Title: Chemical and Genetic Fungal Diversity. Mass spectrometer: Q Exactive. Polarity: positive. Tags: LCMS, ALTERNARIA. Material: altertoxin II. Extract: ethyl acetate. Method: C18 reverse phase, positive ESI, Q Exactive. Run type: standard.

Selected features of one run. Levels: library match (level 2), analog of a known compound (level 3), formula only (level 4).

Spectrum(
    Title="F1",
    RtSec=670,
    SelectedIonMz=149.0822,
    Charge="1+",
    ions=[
    (67.0292, 100, "C3H3N2+ loss of C4H6N2"),
    (149.0821, 41, "C7H9N4+ precursor"),
    (122.0713, 14, "C6H8N3+ loss of HCN"),
    (108.0684, 12, "C6H8N2+•"),
    (107.0604, 11, "C6H7N2+ loss of CH2N2"),
    (109.0762, 5, "C6H9N2+ loss of CN2"),
    (140.0818, 5),
    (108.0563, 5, "C5H6N3+ loss of C2H3N"),
    (66.0340, 3),
    (110.0838, 3),
    (81.0448, 2),
    (68.0326, 2),
    (68.0496, 2)
]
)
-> Composition C7H9N4+; not identified further. Confidence 1.00.

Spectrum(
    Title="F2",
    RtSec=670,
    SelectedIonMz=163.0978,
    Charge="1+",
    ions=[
    (163.0978, 100, "C8H11N4+ precursor"),
    (122.0713, 96, "C6H8N3+ loss of C2H3N"),
    (123.0793, 48, "C6H9N3+•"),
    (82.0525, 48),
    (81.0447, 47, "C4H5N2+ loss of C4H6N2"),
    (54.0342, 37, "C3H4N+ loss of C5H7N3"),
    (136.0870, 32, "C7H10N3+ loss of HCN"),
    (140.0819, 18),
    (95.0604, 11, "C5H7N2+ loss of C3H4N2"),
    (121.0635, 7),
    (120.0556, 4, "C6H6N3+ loss of C2H5N"),
    (121.0760, 4, "C7H9N2+ loss of CH2N2"),
    (80.0369, 3),
    (98.0713, 3),
    (83.0604, 3),
    (146.0710, 3),
    (97.0762, 3),
    (68.0496, 3),
    (123.0437, 3),
    (123.0551, 2)
]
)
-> Composition C8H11N4+; not identified further. Confidence 1.00.

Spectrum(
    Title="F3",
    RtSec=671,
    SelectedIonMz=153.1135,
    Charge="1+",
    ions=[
    (112.0870, 100, "C5H10N3+ loss of C2H3N"),
    (112.0179, 95),
    (153.1133, 72, "C7H13N4+ precursor"),
    (111.0202, 55),
    (136.0870, 40, "C7H10N3+ loss of NH3"),
    (111.0917, 33, "C6H11N2+ loss of CH2N2"),
    (110.0713, 28, "C5H8N3+ loss of C2H5N"),
    (89.0019, 27),
    (95.0604, 23, "C5H7N2+ loss of C2H6N2"),
    (111.0794, 19),
    (70.0652, 17, "C4H8N+ loss of C3H5N3"),
    (85.0760, 16, "C4H9N2+ loss of C3H4N2"),
    (88.0042, 16),
    (112.0506, 13),
    (83.0492, 13),
    (71.0604, 12, "C3H7N2+ loss of C4H6N2"),
    (98.0073, 11),
    (109.0762, 11, "C6H9N2+ loss of CH4N2"),
    (113.0167, 10),
    (83.0603, 9, "C4H7N2+ loss of C3H6N2"),
    (68.0496, 9, "C4H6N+ loss of C3H7N3"),
    (110.0600, 9),
    (100.0144, 9),
    (101.0112, 8),
    (97.0096, 8),
    (97.0760, 7, "C5H9N2+ loss of C2H4N2"),
    (59.0607, 7, "C2H7N2+ loss of C5H6N2"),
    (72.0445, 7)
]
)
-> Composition C7H13N4+; not identified further. Confidence 0.97.

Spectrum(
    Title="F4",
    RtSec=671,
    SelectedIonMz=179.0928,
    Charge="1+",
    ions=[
    (137.0822, 100, "C6H9N4+ loss of C2H2O"),
    (179.0928, 36, "C8H11N4O+ precursor"),
    (97.0397, 21, "C4H5N2O+ loss of C4H6N2"),
    (56.0134, 19, "C2H2NO+ loss of C6H9N3"),
    (95.0604, 19, "C5H7N2+ loss of C3H4N2O"),
    (138.1021, 13),
    (136.0869, 11, "C7H10N3+ loss of HNCO"),
    (120.0443, 10, "C7H6NO+ loss of CH5N3"),
    (110.0713, 9, "C5H8N3+ loss of C3H3NO"),
    (138.0661, 8, "C6H8N3O+ loss of C2H3N"),
    (96.0557, 8, "C4H6N3+ loss of C4H5NO"),
    (162.1025, 8),
    (155.9746, 7),
    (97.0761, 7, "C5H9N2+ loss of C3H2N2O"),
    (161.0821, 6, "C8H9N4+ loss of H2O"),
    (120.0553, 6, "C6H6N3+ loss of C2H5NO"),
    (161.0600, 6),
    (83.0603, 5, "C4H7N2+ loss of C4H4N2O"),
    (119.0491, 5),
    (112.0869, 5, "C5H10N3+ loss of C3HNO"),
    (133.0651, 5),
    (68.0496, 4, "C4H6N+ loss of C4H5N3O"),
    (111.0916, 4, "C6H11N2+ loss of C2N2O"),
    (122.0713, 4, "C6H8N3+ loss of C2H3NO"),
    (138.0548, 4),
    (109.0760, 3),
    (95.0496, 3),
    (121.0760, 3)
]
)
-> Composition C8H11N4O+; not identified further. Confidence 0.97.

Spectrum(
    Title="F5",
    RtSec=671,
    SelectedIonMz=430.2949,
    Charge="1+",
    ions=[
    (214.1073, 100, "C10H16NO4+"),
    (412.2842, 57, "C26H38NO3+ loss of H2O"),
    (170.1175, 29, "C9H16NO2+"),
    (182.1176, 25, "C10H16NO2+"),
    (394.2736, 13, "C26H36NO2+ loss of 2 H2O"),
    (413.2876, 11),
    (161.1324, 11, "C12H17+"),
    (340.2267, 10, "C22H30NO2+ loss of C4H10O2"),
    (358.2375, 8, "C22H32NO3+ loss of C4H8O"),
    (196.0967, 7, "C10H14NO3+"),
    (196.1333, 7, "C11H18NO2+"),
    (163.1481, 6, "C12H19+"),
    (430.2951, 6, "C26H40NO4+ precursor"),
    (215.1106, 6),
    (225.1637, 6, "C17H21+"),
    (316.2265, 6, "C20H30NO2+ loss of C6H10O2"),
    (355.2137, 5),
    (213.1635, 5, "C16H21+"),
    (119.0854, 4, "C9H11+"),
    (388.2842, 4, "C24H38NO3+ loss of C2H2O"),
    (105.0699, 4, "C8H9+"),
    (145.1011, 4, "C11H13+"),
    (143.0856, 4, "C11H11+"),
    (243.1742, 4, "C17H23O+ loss of C9H17NO3"),
    (231.1741, 4, "C16H23O+ loss of C10H17NO3"),
    (217.1953, 3, "C16H25+"),
    (384.2894, 3, "C25H38NO2+ loss of CH2O2"),
    (224.1641, 3, "C13H22NO2+")
]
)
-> Level 2: C26H39NO4 | [M+H]+ | CCC(C)c1c(O)c(C(=O)C2C3C(C)CC(C)CC3C=CC2C2(C)OC2C)c(O)n1C

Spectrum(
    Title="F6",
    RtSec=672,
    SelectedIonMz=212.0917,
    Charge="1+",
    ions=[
    (57.0702, 100, "C4H9+ loss of C6H5NO4"),
    (170.0966, 31),
    (170.0813, 30, "C8H12NO3+ loss of C2H2O"),
    (85.0648, 15, "C5H9O+ loss of C5H5NO3"),
    (128.0343, 14, "C5H6NO3+ loss of C5H8O"),
    (212.0928, 13, "C10H14NO4+ precursor"),
    (140.0342, 10, "C6H6NO3+ loss of C4H8O"),
    (171.0999, 7),
    (171.1494, 6),
    (156.0654, 5, "C7H10NO3+ loss of C3H4O"),
    (170.1173, 4),
    (194.0814, 4),
    (172.0965, 4),
    (70.0652, 4),
    (88.0757, 3),
    (171.0674, 3),
    (81.0698, 3),
    (124.0871, 3),
    (152.0706, 3),
    (93.0700, 2),
    (129.0183, 2),
    (125.0597, 2),
    (97.0647, 2),
    (165.1135, 2),
    (83.0855, 2),
    (109.0648, 2)
]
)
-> Composition C10H14NO4+; not identified further. Confidence 0.99.

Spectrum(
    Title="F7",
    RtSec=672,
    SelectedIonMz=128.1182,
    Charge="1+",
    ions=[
    (111.0917, 100, "C6H11N2+ loss of NH3"),
    (128.1182, 21, "C6H14N3+ precursor"),
    (70.0652, 21, "C4H8N+ loss of C2H6N2"),
    (59.0607, 8, "C2H7N2+ loss of C4H7N"),
    (85.0760, 7, "C4H9N2+ loss of C2H5N"),
    (112.0949, 5),
    (60.0447, 4),
    (84.0808, 4),
    (83.0604, 3),
    (58.0654, 2)
]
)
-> Composition C6H14N3+; not identified further. Confidence 1.00.
Structure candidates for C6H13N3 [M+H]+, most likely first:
0.10 2-(2-methyl-4,5-dihydroimidazol-1-yl)ethanamine, CC1=NCCN1CCN
0.90 something else

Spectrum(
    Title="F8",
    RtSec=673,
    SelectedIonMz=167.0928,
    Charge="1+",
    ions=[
    (125.0822, 100, "C5H9N4+ loss of C2H2O"),
    (167.0927, 16, "C7H11N4O+ precursor"),
    (124.0870, 13, "C6H10N3+ loss of HNCO"),
    (150.1025, 7),
    (109.0760, 5, "C6H9N2+ loss of CH2N2O"),
    (83.0604, 4),
    (126.0858, 3),
    (126.1024, 3),
    (59.0606, 2)
]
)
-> C7H11N4O+; most likely C7H10N4O as [M+H]+. No structure assigned. Likely class: Organonitrogen compounds. Confidence 0.95.
Structure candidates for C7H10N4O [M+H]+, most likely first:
0.06 CC(=O)Nc1nc(C)nc(C)n1 (in silico)
0.05 CC(=O)Nc1nnc(C)c(C)n1 (in silico)
0.04 N-[6-(methylamino)pyrimidin-4-yl]acetamide, CNc1cc(NC(C)=O)ncn1
0.85 something else

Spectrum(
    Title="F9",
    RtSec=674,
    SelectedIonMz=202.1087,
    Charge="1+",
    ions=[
    (161.0821, 100, "C8H9N4+ loss of C2H3N"),
    (202.1087, 38, "C10H12N5+ precursor"),
    (120.0556, 23, "C6H6N3+ loss of C4H6N2"),
    (179.0927, 13),
    (160.0740, 9),
    (93.0447, 6, "C5H5N2+ loss of C5H7N3"),
    (134.0714, 5, "C7H8N3+ loss of C3H4N2"),
    (162.0898, 5),
    (121.0640, 5),
    (175.0977, 4, "C9H11N4+ loss of HCN"),
    (79.0291, 4, "C4H3N2+ loss of C6H9N3"),
    (138.0663, 4),
    (102.0916, 3),
    (144.0809, 3),
    (95.0603, 2),
    (165.0908, 2),
    (159.0664, 2),
    (160.0872, 2)
]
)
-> Composition C10H12N5+; not identified further. Confidence 0.99.

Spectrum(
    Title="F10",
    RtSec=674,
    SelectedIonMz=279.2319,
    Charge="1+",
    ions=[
    (81.0699, 100, "C6H9+ loss of C12H22O2"),
    (95.0855, 80, "C7H11+ loss of C11H20O2"),
    (67.0543, 64, "C5H7+"),
    (279.2310, 52, "C18H31O2+ precursor"),
    (109.1012, 51, "C8H13+ loss of C10H18O2"),
    (149.0233, 28),
    (123.1167, 25, "C9H15+ loss of C9H16O2"),
    (121.1014, 19, "C9H13+ loss of C9H18O2"),
    (71.0855, 16, "C5H11+"),
    (69.0699, 16, "C5H9+"),
    (107.0855, 15, "C8H11+ loss of C10H20O2"),
    (219.0571, 15),
    (261.0763, 14),
    (93.0699, 14, "C7H9+ loss of C11H22O2"),
    (137.1325, 14, "C10H17+ loss of C8H14O2"),
    (243.0649, 14),
    (135.1167, 13, "C10H15+ loss of C8H16O2"),
    (99.0802, 13, "C6H11O+ loss of C12H20O"),
    (57.0702, 13, "C4H9+"),
    (83.0854, 13, "C6H11+ loss of C12H20O2"),
    (217.0852, 11),
    (147.1167, 10, "C11H15+ loss of C7H16O2"),
    (261.2216, 10, "C18H29O+ loss of H2O"),
    (173.1324, 9),
    (105.0700, 9, "C8H9+ loss of C10H22O2"),
    (79.0543, 8, "C6H7+"),
    (55.0546, 8, "C4H7+"),
    (163.1483, 8, "C12H19+ loss of C6H12O2")
]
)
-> Composition C18H31O2+; not identified further. May be an in-source fragment. Confidence 1.00.

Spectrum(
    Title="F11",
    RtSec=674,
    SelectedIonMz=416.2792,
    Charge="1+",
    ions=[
    (58.0654, 100, "C3H8N+"),
    (200.0918, 63, "C9H14NO4+"),
    (134.0965, 50, "C9H12N+"),
    (398.2688, 47, "C25H36NO3+ loss of H2O"),
    (312.1704, 37),
    (143.0814, 30),
    (119.0856, 21, "C9H11+"),
    (156.1019, 20, "C8H14NO2+"),
    (256.1818, 20, "C18H24O+•"),
    (171.1492, 19),
    (168.1019, 17, "C9H14NO2+"),
    (238.1551, 15),
    (189.1022, 14),
    (313.1743, 14),
    (115.0867, 12),
    (132.0809, 11, "C9H10N+"),
    (86.0963, 11, "C5H12N+"),
    (199.1445, 11),
    (217.0970, 11),
    (304.1646, 10),
    (380.2594, 10, "C25H34NO2+ loss of 2 H2O"),
    (326.2114, 9, "C21H28NO2+ loss of C4H10O2"),
    (214.1071, 9, "C10H16NO4+"),
    (344.2226, 8, "C21H30NO3+ loss of C4H8O"),
    (302.1505, 8),
    (161.1322, 8, "C12H17+"),
    (182.1183, 7, "C10H16NO2+"),
    (330.1807, 7)
]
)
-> C25H38NO4+; most likely C25H37NO4 as [M+H]+. No structure assigned. Confidence 0.99.
Structure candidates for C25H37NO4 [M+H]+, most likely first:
0.27 CC1CC(C)C2C(C=CC(C3(C)OC3C)C2C(=O)C2=C(O)C(C(C)C)N(C)C2=O)C1
0.73 something else

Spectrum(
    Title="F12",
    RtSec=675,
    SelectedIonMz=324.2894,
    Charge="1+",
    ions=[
    (62.0603, 100, "C2H8NO+"),
    (324.2888, 17, "C20H38NO2+ precursor"),
    (95.0855, 11, "C7H11+"),
    (81.0699, 11, "C6H9+"),
    (67.0544, 8, "C5H7+"),
    (109.1011, 6, "C8H13+"),
    (83.0854, 5, "C6H11+"),
    (69.0699, 5, "C5H9+"),
    (306.2795, 5, "C20H36NO+ loss of H2O"),
    (135.1167, 4, "C10H15+ loss of C10H23NO2"),
    (284.2951, 4),
    (123.1166, 4),
    (97.1011, 3),
    (57.0701, 3),
    (107.0855, 3),
    (121.1013, 3),
    (307.2620, 3),
    (93.0697, 3),
    (71.0856, 3),
    (245.2258, 3),
    (55.0545, 2)
]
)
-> [M+H]+ of NAE 18:2, C20H37NO2. Confidence 0.98.

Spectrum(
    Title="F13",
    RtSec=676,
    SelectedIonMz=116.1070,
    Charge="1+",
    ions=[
    (116.1070, 100, "C6H14NO+ precursor"),
    (98.0965, 26, "C6H12N+ loss of H2O"),
    (57.0702, 23, "C4H9+ loss of C2H5NO"),
    (70.0652, 17, "C4H8N+ loss of C2H6O"),
    (75.0554, 11),
    (72.0808, 11, "C4H10N+ loss of C2H4O"),
    (73.0760, 10),
    (58.0654, 8, "C3H8N+ loss of C3H6O"),
    (59.0368, 7),
    (59.0606, 6),
    (85.0396, 6),
    (60.0447, 6, "C2H6NO+ loss of C4H8"),
    (56.0498, 6, "C3H6N+ loss of C3H8O"),
    (71.0605, 6),
    (74.0601, 5, "C3H8NO+ loss of C3H6"),
    (72.0445, 4, "C3H6NO+ loss of C3H8"),
    (71.0854, 3, "C5H11+ loss of CH3NO"),
    (88.0216, 3),
    (69.0699, 3, "C5H9+ loss of CH5NO"),
    (67.0292, 3),
    (98.0601, 3),
    (88.0756, 3, "C4H10NO+ loss of C2H4"),
    (99.0917, 2),
    (55.0547, 2, "C4H7+ loss of C2H7NO"),
    (100.0394, 2),
    (71.0686, 2),
    (97.0762, 2),
    (73.0397, 2)
]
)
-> Composition C6H14NO+; not identified further. Confidence 1.00.

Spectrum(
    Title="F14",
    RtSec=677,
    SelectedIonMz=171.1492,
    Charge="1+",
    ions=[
    (171.1492, 100, "C9H19N2O+ precursor"),
    (89.0709, 62, "C3H9N2O+ loss of C6H10"),
    (72.0444, 33, "C3H6NO+ loss of C6H13N"),
    (83.0855, 9, "C6H11+ loss of C3H8N2O"),
    (130.0499, 5),
    (126.1027, 4),
    (55.0545, 3, "C4H7+ loss of C5H12N2O"),
    (84.0444, 3, "C4H6NO+ loss of C5H13N"),
    (100.1122, 3, "C6H14N+ loss of C3H5NO"),
    (102.0187, 2),
    (154.1342, 2),
    (57.0702, 2),
    (111.0917, 2),
    (59.0607, 2),
    (81.0700, 2),
    (90.0744, 1),
    (85.0761, 1),
    (107.0857, 1),
    (69.0699, 1),
    (109.1014, 1)
]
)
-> C9H19N2O+; most likely C9H18N2O as [M+H]+. No structure assigned. Confidence 0.91.
Structure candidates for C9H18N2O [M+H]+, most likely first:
0.14 3-Cyclohexyl-1,1-dimethylurea, CN(C)C(=O)NC1CCCCC1
0.86 something else

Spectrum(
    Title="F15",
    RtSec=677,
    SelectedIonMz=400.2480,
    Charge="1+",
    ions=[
    (201.1639, 100, "C15H21+ loss of C9H13NO4"),
    (400.2458, 50, "C24H34NO4+ precursor"),
    (196.0968, 42, "C10H14NO3+"),
    (145.1012, 33, "C11H13+"),
    (73.0284, 30),
    (382.2351, 28),
    (105.0699, 25, "C8H9+"),
    (159.1174, 21, "C12H15+"),
    (107.0854, 21, "C8H11+"),
    (81.0700, 20, "C6H9+"),
    (200.0919, 18),
    (178.0860, 16, "C10H12NO2+"),
    (95.0853, 14, "C7H11+"),
    (55.0546, 13),
    (57.0702, 12),
    (199.0728, 12),
    (79.0542, 12, "C6H7+"),
    (182.0814, 11, "C9H12NO3+"),
    (188.0554, 11),
    (89.0597, 11),
    (214.1075, 11),
    (84.0445, 11, "C4H6NO+"),
    (131.0858, 10, "C10H11+"),
    (109.1013, 7, "C8H13+"),
    (133.1012, 6, "C10H13+"),
    (119.0859, 6, "C9H11+"),
    (93.0699, 6, "C7H9+"),
    (121.1012, 6, "C9H13+")
]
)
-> Tentative: Altersetin (C24H33NO4, [M+H]+), CC=CC=CC1C=CC2CC(C)CCC2C1(C)C(O)=C1C(=O)C(C(C)O)N=C1O, or a close isomer. Could also be CC=CC=CC1C=CC2CC(C)CCC2C1(C)C(=O)c1c(O)[nH]c(C(C)O)c1O.

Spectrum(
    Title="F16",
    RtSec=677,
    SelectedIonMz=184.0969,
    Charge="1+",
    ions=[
    (184.0968, 100, "C9H14NO3+ precursor"),
    (139.0755, 35, "C8H11O2+ loss of CH3NO"),
    (125.0598, 27, "C7H9O2+ loss of C2H5NO"),
    (167.0703, 22, "C9H11O3+ loss of NH3"),
    (141.9834, 10),
    (166.0860, 9, "C9H12NO2+ loss of H2O"),
    (101.0346, 8),
    (142.0500, 6, "C6H8NO3+ loss of C3H6"),
    (142.1591, 6),
    (142.0864, 6, "C7H12NO2+ loss of C2H2O"),
    (157.0859, 5, "C8H13O3+ loss of HCN"),
    (97.0648, 4, "C6H9O+ loss of C3H5NO2"),
    (97.0760, 4),
    (138.1024, 4),
    (116.9719, 4),
    (117.9798, 4),
    (72.0809, 3, "C4H10N+ loss of C5H4O3"),
    (121.0649, 3, "C8H9O+ loss of CH5NO2"),
    (114.9563, 3),
    (140.9960, 3),
    (132.9671, 3),
    (83.0490, 3, "C5H7O+ loss of C4H7NO2"),
    (139.9879, 3),
    (81.0699, 2, "C6H9+ loss of C3H5NO3"),
    (143.9812, 2),
    (142.9908, 2),
    (124.0756, 2, "C7H10NO+ loss of C2H4O2"),
    (115.9642, 2)
]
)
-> Composition C9H14NO3+; not identified further. Confidence 0.99.
Structure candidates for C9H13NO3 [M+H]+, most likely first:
0.10 3-Aipta, CC(=O)C1=C(O)C(C(C)C)NC1=O
0.90 something else

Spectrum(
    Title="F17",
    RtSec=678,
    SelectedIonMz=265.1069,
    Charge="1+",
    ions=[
    (168.0781, 100, "C9H12O3+•"),
    (265.1070, 68, "C14H17O5+ precursor"),
    (139.0391, 38, "C7H7O3+ loss of C7H10O2"),
    (203.1067, 37, "C13H15O2+ loss of CH2O3"),
    (83.0493, 12, "C5H7O+ loss of C9H10O4"),
    (247.0963, 12, "C14H15O4+ loss of H2O"),
    (95.0854, 12, "C7H11+ loss of C7H6O5"),
    (81.0700, 9, "C6H9+ loss of C8H8O5"),
    (167.0706, 8, "C9H11O3+ loss of C5H6O2"),
    (139.0754, 8, "C8H11O2+ loss of C6H6O3"),
    (69.0698, 7, "C5H9+ loss of C9H8O5"),
    (109.1012, 6, "C8H13+ loss of C6H4O5"),
    (219.1750, 6),
    (67.0544, 6, "C5H7+ loss of C9H10O5"),
    (121.1010, 6, "C9H13+ loss of C5H4O5"),
    (83.0855, 5, "C6H11+ loss of C8H6O5"),
    (135.1170, 5, "C10H15+ loss of C4H2O5"),
    (107.0854, 5, "C8H11+ loss of C6H6O5"),
    (97.0284, 4, "C5H5O2+ loss of C9H12O3"),
    (191.1070, 4, "C12H15O2+ loss of C2H2O3"),
    (93.0698, 4, "C7H9+ loss of C7H8O5"),
    (97.1013, 4, "C7H13+ loss of C7H4O5"),
    (159.0803, 4, "C11H11O+ loss of C3H6O4"),
    (55.0546, 4),
    (219.0652, 2),
    (57.0701, 2),
    (135.0440, 2),
    (131.0852, 2)
]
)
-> Composition C14H17O5+; not identified further. Confidence 1.00.

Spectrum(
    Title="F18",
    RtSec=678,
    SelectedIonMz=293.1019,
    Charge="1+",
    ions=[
    (257.0808, 100, "C15H13O4+ loss of 2 H2O"),
    (275.0914, 26, "C15H15O5+ loss of H2O"),
    (229.0859, 26, "C14H13O3+ loss of CH2O2 + H2O"),
    (201.0911, 8, "C13H13O2+ loss of C2H4O4"),
    (239.0700, 8, "C15H11O3+ loss of 3 H2O"),
    (258.0843, 7),
    (213.0910, 5, "C14H13O2+ loss of CH4O4"),
    (231.1013, 4, "C14H15O3+ loss of CH2O3"),
    (211.0754, 4, "C14H11O2+ loss of CH6O4"),
    (293.1019, 3, "C15H17O6+ precursor"),
    (197.0598, 3, "C13H9O2+ loss of C2H8O4"),
    (203.1068, 3, "C13H15O2+ loss of C2H2O4"),
    (198.0674, 3),
    (225.0547, 3, "C14H9O3+ loss of CH8O3"),
    (247.0963, 2),
    (276.0947, 2),
    (215.0702, 2, "C13H11O3+ loss of C2H6O3")
]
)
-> [M+H]+, C15H16O6, OC1C=C2c3cc(OC)cc(O)c3C(=O)OC2(C)CC1O, Altenuene [level 2]

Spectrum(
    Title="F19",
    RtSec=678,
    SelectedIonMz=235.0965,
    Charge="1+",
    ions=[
    (235.0964, 100, "C13H15O4+ precursor"),
    (217.0858, 67, "C13H13O3+ loss of H2O"),
    (191.0702, 43, "C11H11O3+ loss of C2H4O"),
    (189.0911, 21, "C12H13O2+ loss of CH2O2"),
    (175.0754, 19, "C11H11O2+ loss of C2H4O2"),
    (185.0599, 9, "C12H9O2+ loss of CH6O2"),
    (161.0962, 8, "C11H13O+ loss of C2H2O3"),
    (218.0892, 6),
    (174.0676, 5),
    (195.0654, 4, "C10H11O4+ loss of C3H4"),
    (207.0648, 3, "C11H11O4+ loss of C2H4"),
    (129.0697, 3),
    (193.0497, 3),
    (192.0738, 2),
    (179.1065, 2),
    (73.0284, 2),
    (95.0856, 2),
    (158.0725, 2),
    (150.1030, 2),
    (157.0648, 2),
    (112.0869, 2),
    (194.0814, 2),
    (131.0858, 2),
    (151.0388, 2),
    (161.0594, 2),
    (177.1138, 2)
]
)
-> C13H15O4+; most likely C13H14O4 as [M+H]+. No structure assigned. Confidence 0.84.

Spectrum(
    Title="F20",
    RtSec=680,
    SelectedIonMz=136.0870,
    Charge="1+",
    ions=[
    (136.0869, 100, "C7H10N3+ precursor"),
    (109.0761, 26, "C6H9N2+ loss of HCN"),
    (95.0604, 25, "C5H7N2+ loss of C2H3N"),
    (96.0682, 17),
    (68.0496, 10, "C4H6N+ loss of C3H4N2"),
    (93.0447, 6, "C5H5N2+ loss of C2H5N"),
    (134.0713, 6),
    (96.0556, 5, "C4H6N3+ loss of C3H4"),
    (127.0391, 5),
    (110.0716, 4, "C5H8N3+ loss of C2H2"),
    (94.0527, 4, "C5H6N2+•"),
    (119.0605, 4, "C7H7N2+ loss of NH3"),
    (54.0342, 4, "C3H4N+ loss of C4H6N2"),
    (109.0285, 3),
    (83.0603, 2, "C4H7N2+ loss of C3H3N"),
    (108.0558, 2, "C5H6N3+ loss of C2H4"),
    (79.0542, 2, "C6H7+ loss of CH3N3"),
    (81.0447, 2, "C4H5N2+ loss of C3H5N"),
    (108.0682, 2),
    (69.0449, 2, "C3H5N2+ loss of C4H5N"),
    (91.0541, 2),
    (108.0447, 2),
    (55.0420, 1),
    (97.0637, 1),
    (70.0652, 1, "C4H8N+ loss of C3H2N2"),
    (107.0491, 1),
    (107.0601, 1, "C6H7N2+ loss of CH3N"),
    (94.0652, 1, "C6H8N+ loss of CH2N2")
]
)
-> Composition C7H10N3+; not identified further. Confidence 1.00.

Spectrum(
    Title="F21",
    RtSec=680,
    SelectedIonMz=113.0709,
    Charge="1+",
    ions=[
    (83.0603, 100, "C4H7N2+ loss of CH2O"),
    (70.0652, 12, "C4H8N+ loss of HNCO"),
    (54.0342, 12, "C3H4N+ loss of C2H5NO"),
    (96.0807, 10),
    (69.0336, 9, "C4H5O+ loss of CH4N2"),
    (113.0710, 9, "C5H9N2O+ precursor"),
    (71.0604, 6, "C3H7N2+ loss of C2H2O"),
    (95.0604, 6, "C5H7N2+ loss of H2O"),
    (97.0760, 5),
    (84.0637, 4),
    (72.0808, 3),
    (85.0759, 2),
    (58.0654, 2),
    (56.0498, 2),
    (68.0496, 2)
]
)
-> Composition C5H9N2O+; not identified further. Confidence 1.00.

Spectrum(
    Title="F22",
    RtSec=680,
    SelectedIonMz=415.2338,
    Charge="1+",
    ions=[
    (58.0654, 100, "C3H8N+"),
    (312.1703, 51, "C18H22N3O2+ loss of C4H9NO2"),
    (200.0918, 29),
    (398.2690, 28),
    (119.0855, 26),
    (256.1807, 25, "C16H22N3+ loss of C6H9NO4"),
    (171.1491, 19, "C9H19N2O+"),
    (217.0970, 15, "C12H13N2O2+ loss of C10H18N2O2"),
    (189.1022, 15, "C11H13N2O+"),
    (415.2330, 14, "C22H31N4O4+ precursor"),
    (330.1811, 14, "C18H24N3O3+ loss of C4H7NO"),
    (214.1073, 13),
    (302.1501, 12, "C16H20N3O3+ loss of C6H11NO"),
    (199.1442, 11, "C10H19N2O2+"),
    (238.1553, 11, "C12H20N3O2+ loss of C10H11NO2"),
    (132.0808, 11, "C9H10N+"),
    (358.2119, 10, "C20H28N3O3+ loss of C2H3NO"),
    (168.1020, 9),
    (86.0964, 9, "C5H12N+"),
    (156.1021, 8),
    (313.1738, 7),
    (215.1108, 6),
    (115.0866, 6, "C5H11N2O+"),
    (182.1177, 6),
    (161.1326, 6),
    (210.1612, 5),
    (380.2601, 5),
    (216.1133, 4)
]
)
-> C22H30N4O4, [M+H]+: Tentoxin or an isomer (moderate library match). CC(C)CC1NC(=O)C(C)N(C)C(=O)CNC(=O)C(=Cc2ccccc2)N(C)C1=O. Class: Organic acids and derivatives / Carboxylic acids and derivatives.
